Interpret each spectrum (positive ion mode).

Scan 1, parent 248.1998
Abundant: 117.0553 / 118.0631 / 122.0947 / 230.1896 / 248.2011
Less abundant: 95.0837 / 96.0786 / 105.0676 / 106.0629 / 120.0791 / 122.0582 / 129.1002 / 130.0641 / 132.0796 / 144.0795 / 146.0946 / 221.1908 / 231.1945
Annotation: The ion is C16H26NO+. Estimated probability 1.00. Retention time: 381 s.
Assigned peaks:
m/z 248.2011 C16H26NO+ (precursor)
m/z 230.1896 C16H24N+ loss of H2O
m/z 146.0946 C10H12N+
m/z 132.0796 C9H10N+
m/z 130.0641 C9H8N+
m/z 122.0947 C8H12N+
m/z 122.0582 C7H8NO+
m/z 120.0791 C8H10N+
m/z 118.0631 C8H8N+
m/z 106.0629 C7H8N+
m/z 105.0676 C8H9+
m/z 96.0786 C6H10N+
m/z 95.0837 C7H11+

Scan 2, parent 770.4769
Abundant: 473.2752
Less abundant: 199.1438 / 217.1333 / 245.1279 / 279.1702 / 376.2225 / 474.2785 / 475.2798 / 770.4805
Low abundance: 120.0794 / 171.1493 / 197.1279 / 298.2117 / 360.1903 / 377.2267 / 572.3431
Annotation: Likely formula C40H63N7O8 ([M+H]+, ion C40H64N7O8+). Estimated probability 0.96. Retention time: 384 s.
Assigned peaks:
m/z 770.4805 C40H64N7O8+ (precursor)
m/z 572.3431 C30H46N5O6+
m/z 217.1333 C13H17N2O+
m/z 199.1438 C10H19N2O2+
Chance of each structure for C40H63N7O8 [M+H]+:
CC(C)CC(NC(=O)C(Cc1ccccc1)NC(=O)C1CCCN1C(=O)C1CCCN1C(=O)C(NC(=O)C(NC(=O)C(N)C(C)C)C(C)C)C(C)C)C(=O)O (in silico): 15%
none of these: 85%

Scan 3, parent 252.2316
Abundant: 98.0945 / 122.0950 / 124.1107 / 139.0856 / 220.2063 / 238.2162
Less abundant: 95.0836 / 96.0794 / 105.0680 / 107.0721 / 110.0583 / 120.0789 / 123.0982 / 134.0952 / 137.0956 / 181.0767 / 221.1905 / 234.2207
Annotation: Tentative composition C16H30NO+. Estimated probability 0.81. Retention time: 395 s.
Assigned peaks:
m/z 238.2162 C15H28NO+ loss of CH2
m/z 234.2207 C16H28N+ loss of H2O
m/z 220.2063 C15H26N+ loss of CH4O
m/z 137.0956 C9H13O+
m/z 134.0952 C9H12N+
m/z 124.1107 C8H14N+
m/z 122.0950 C8H12N+
m/z 120.0789 C8H10N+
m/z 110.0583 C6H8NO+
m/z 105.0680 C8H9+
m/z 98.0945 C6H12N+
m/z 96.0794 C6H10N+
m/z 95.0836 C7H11+
Chance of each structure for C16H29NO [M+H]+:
Pumiliotoxin 251D, CCCCC(C)C=C1CN2CCCC2C(C)(O)C1: 9%
CC(O)C=CCCCC1CCC(C)C2CCCN12: 5%
none of these: 86%

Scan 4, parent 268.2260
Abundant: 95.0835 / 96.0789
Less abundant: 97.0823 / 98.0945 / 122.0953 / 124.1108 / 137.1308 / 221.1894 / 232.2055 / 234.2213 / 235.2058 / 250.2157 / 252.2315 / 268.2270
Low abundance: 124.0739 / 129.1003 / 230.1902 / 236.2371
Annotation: The ion is C16H30NO2+. Estimated probability 1.00. Retention time: 401 s.
Assigned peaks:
m/z 268.2270 C16H30NO2+ (precursor)
m/z 250.2157 C16H28NO+ loss of H2O
m/z 232.2055 C16H26N+ loss of 2 H2O
m/z 221.1894 C15H25O+ loss of CH5NO
m/z 137.1308 C10H17+
m/z 124.1108 C8H14N+
m/z 122.0953 C8H12N+
m/z 98.0945 C6H12N+
m/z 96.0789 C6H10N+
m/z 95.0835 C7H11+

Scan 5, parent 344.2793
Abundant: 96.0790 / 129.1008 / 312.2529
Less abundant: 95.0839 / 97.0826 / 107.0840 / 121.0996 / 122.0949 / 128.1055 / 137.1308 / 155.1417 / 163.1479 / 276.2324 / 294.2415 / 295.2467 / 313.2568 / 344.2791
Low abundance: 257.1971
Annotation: The ion is C19H38NO4+. Estimated probability 0.99. Retention time: 413 s.
Assigned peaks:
m/z 344.2791 C19H38NO4+ (precursor)
m/z 312.2529 C18H34NO3+ loss of CH4O
m/z 294.2415 C18H32NO2+ loss of CH6O2
m/z 276.2324 C18H30NO+ loss of CH8O3
m/z 163.1479 C12H19+
m/z 155.1417 C10H19O+
m/z 137.1308 C10H17+
m/z 128.1055 C7H14NO+
m/z 122.0949 C8H12N+
m/z 121.0996 C9H13+
m/z 107.0840 C8H11+
m/z 96.0790 C6H10N+
m/z 95.0839 C7H11+

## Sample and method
Sample origin: Xenorhabdus
Acquired on: impact
Preparation in this study: Bacterial culture extracts analysed by UPLC-HRMS on a Bruker impact QTOF instrument.
Study: Xenorhabdus Photorhabdus GoetheUni
Keywords: Xenorhabdus, Photorhabus
